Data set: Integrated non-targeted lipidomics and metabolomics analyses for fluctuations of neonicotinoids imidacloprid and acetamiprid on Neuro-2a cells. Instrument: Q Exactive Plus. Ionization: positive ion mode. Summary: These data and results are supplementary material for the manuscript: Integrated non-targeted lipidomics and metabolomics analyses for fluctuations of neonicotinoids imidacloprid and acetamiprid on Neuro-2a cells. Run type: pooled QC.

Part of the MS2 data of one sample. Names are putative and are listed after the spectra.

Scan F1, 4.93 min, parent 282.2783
57.0705;72 C4H9+|69.0703;56 C5H9+|72.0448;323 C3H6NO+|81.0702;47 C6H9+|83.0858;75 C6H11+|89.0599;86|95.0857;66 C7H11+|97.1013;73 C7H13+|109.1011;49 C8H13+|114.0911;136 C6H12NO+|121.0646;283|128.1066;125 C7H14NO+|135.1163;37 C10H15+|142.1222;102 C8H16NO+|156.1380;65 C9H18NO+|170.1532;38 C10H20NO+|227.1055;44|282.2781;1000 C18H36NO+ precursor
Scan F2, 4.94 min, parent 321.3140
57.0705;331 C4H9+|67.0547;215 C5H7+|69.0704;710 C5H9+|71.0860;286 C5H11+|81.0702;661 C6H9+|83.0858;1000 C6H11+|90.9768;227|95.0857;967 C7H11+|97.1013;977 C7H13+|109.1011;713 C8H13+|111.1167;467 C8H15+|121.1010;368|123.1165;386|135.1165;415 C10H15+|137.1320;201 C10H17+|149.1321;284 C11H17+|303.3040;270 C22H39+ (loss of H2O)|321.3139;490 C22H41O+ precursor
Scan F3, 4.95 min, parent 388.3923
58.0658;89 C3H8N+|91.0544;384 C7H7+|92.0578;23|214.1581;25|296.3302;346 C20H42N+ (loss of C7H8)|297.3337;55|326.3307;18|388.3925;1000 C27H50N+ precursor
Scan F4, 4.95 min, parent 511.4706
57.0705;711 C4H9+|71.0860;1000 C5H11+|80.9482;49|83.0494;41 C5H7O+|85.1015;800 C6H13+|89.0600;77|99.1170;114 C7H15+|101.0598;542 C5H9O2+|111.0440;372 C6H7O2+|113.1324;62 C8H17+|129.0543;690 C6H9O3+|130.0579;43|133.0855;44|147.0647;557 C6H11O4+
Scan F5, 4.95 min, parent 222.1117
58.0657;392 C3H8N+|59.0735;41|90.9769;195|91.0544;70 C7H7+|119.0490;628 C8H7O+|120.0522;44|135.0436;68 C8H7O2+ (loss of C4H9NO)|149.0229;156 C8H5O3+ (loss of C4H11N)|163.0385;196 C9H7O3+ (loss of C3H9N)|178.1221;721 C11H16NO+ (loss of CO2)|179.1256;84|222.1116;1000 C12H16NO3+ precursor
Scan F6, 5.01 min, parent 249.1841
118.0776;42|133.1008;45 C10H13+|150.0671;407 C9H10O2+•|160.1242;151 C12H16+•|161.0956;1000 C11H13O+ (loss of C5H12O)|162.0989;102|176.1190;65
Scan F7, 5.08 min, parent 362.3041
72.0812;1000 C4H10N+|264.2313;225 C17H30NO+ (loss of C6H10O)|291.2310;67 C19H31O2+ (loss of C4H9N)|362.3034;190 C23H40NO2+ precursor
Scan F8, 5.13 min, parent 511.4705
57.0705;793 C4H9+|71.0860;1000 C5H11+|80.9481;69|81.0703;57 C6H9+|83.0495;51 C5H7O+|85.1015;893 C6H13+|89.0598;90|99.1170;107 C7H15+|101.0598;562 C5H9O2+|102.0915;83|111.0440;415 C6H7O2+|113.1324;67 C8H17+|123.1166;279|129.0543;748 C6H9O3+|133.0855;58|147.0647;627 C6H11O4+|255.2310;229 C16H31O2+|312.2886;738
Scan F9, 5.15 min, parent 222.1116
58.0657;394 C3H8N+|59.0735;38|90.9769;223|91.0543;73 C7H7+|119.0490;660 C8H7O+|120.0524;49|135.0436;80 C8H7O2+ (loss of C4H9NO)|149.0229;171 C8H5O3+ (loss of C4H11N)|163.0385;219 C9H7O3+ (loss of C3H9N)|178.1221;749 C11H16NO+ (loss of CO2)|179.1258;75|222.1116;1000 C12H16NO3+ precursor
Scan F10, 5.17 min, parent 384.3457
69.0705;217 C5H9+|71.0860;203 C5H11+|74.0605;254 C3H8NO+|81.0703;229 C6H9+|83.0859;444 C6H11+|86.0604;190 C4H8NO+|95.0857;268 C7H11+|97.1013;447 C7H13+|99.0918;391|109.1011;290 C8H13+|111.1169;303 C8H15+|117.1021;207|121.1012;188|135.1166;220 C10H15+|149.1319;227 C11H17+|303.3039;235 C22H39+ (loss of CH7NO3)|324.3252;1000 C21H42NO+ (loss of C2H4O2)|338.3405;250 C22H44NO+ (loss of CH2O2)
Scan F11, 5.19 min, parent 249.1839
118.0775;49|133.1008;59 C10H13+|150.0670;523 C9H10O2+•|151.0704;47|160.1241;196 C12H16+•|161.0955;1000 C11H13O+ (loss of C5H12O)|162.0989;107|176.1190;69
Scan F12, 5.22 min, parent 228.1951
67.0547;171 C5H7+|69.0704;180 C5H9+|81.0702;356 C6H9+|83.0858;462 C6H11+|93.0701;132 C7H9+|95.0857;1000 C7H11+|97.1013;335 C7H13+|100.1121;253 C6H14N+|109.1011;732 C8H13+|111.0803;127 C7H11O+|119.0854;183 C9H11+|133.1008;230 C10H13+ (loss of C3H13NO2)|147.1163;127 C11H15+ (loss of C2H11NO2)|175.1477;537 C13H19+ (loss of 2 H2O + NH3)|193.1583;144 C13H21O+ (loss of H2O + NH3)|199.0860;205|210.1846;694 C13H24NO+ (loss of H2O)|211.1880;121

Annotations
F1 (282.2783): The ion is C18H36NO+. Estimated probability 0.92.
F2 (321.3140): The ion is C22H41O+. Estimated probability 1.00.
F3 (388.3923): N-Benzyldimethylstearyl ammonium, CCCCCCCCCCCCCCCCCC[N+](C)(C)Cc1ccccc1 or a close isomer (C27H50N, [M]+). Estimated probability 0.95.
Candidates for C27H50N [M]+, with the chance of each: N-Benzyldimethylstearyl ammonium, CCCCCCCCCCCCCCCCCC[N+](C)(C)Cc1ccccc1 0.95; not listed 0.05
F4 (511.4706): The ion is C32H63O4+.
F5 (222.1117): The ion is C12H16NO3+. Estimated probability 1.00.
Candidates for C12H16NO3 [M]+, with the chance of each: C[N+](C)(C)CC(=O)c1ccc(C(=O)O)cc1 (in silico) 0.09; C[N+](C)(C)C(C(=O)O)C(=O)c1ccccc1 (in silico) 0.07; not listed 0.84
F6 (249.1841): The ion is C16H25O2+.
F7 (362.3041): The ion is C23H40NO2+. Likely class: Pyrrolidines.
F8 (511.4705): The ion is C32H63O4+. Estimated probability 0.92.
F9 (222.1116): The ion is C12H16NO3+. Estimated probability 1.00.
Candidates for C12H16NO3 [M]+, with the chance of each: C[N+](C)(C)CC(=O)c1ccc(C(=O)O)cc1 (in silico) 0.09; C[N+](C)(C)C(C(=O)O)C(=O)c1ccccc1 (in silico) 0.07; not listed 0.84
F10 (384.3457): The ion is C23H46NO3+. Estimated probability 0.99.
F11 (249.1839): The ion is C16H25O2+. Estimated probability 0.96.
F12 (228.1951): The ion is C13H26NO2+.
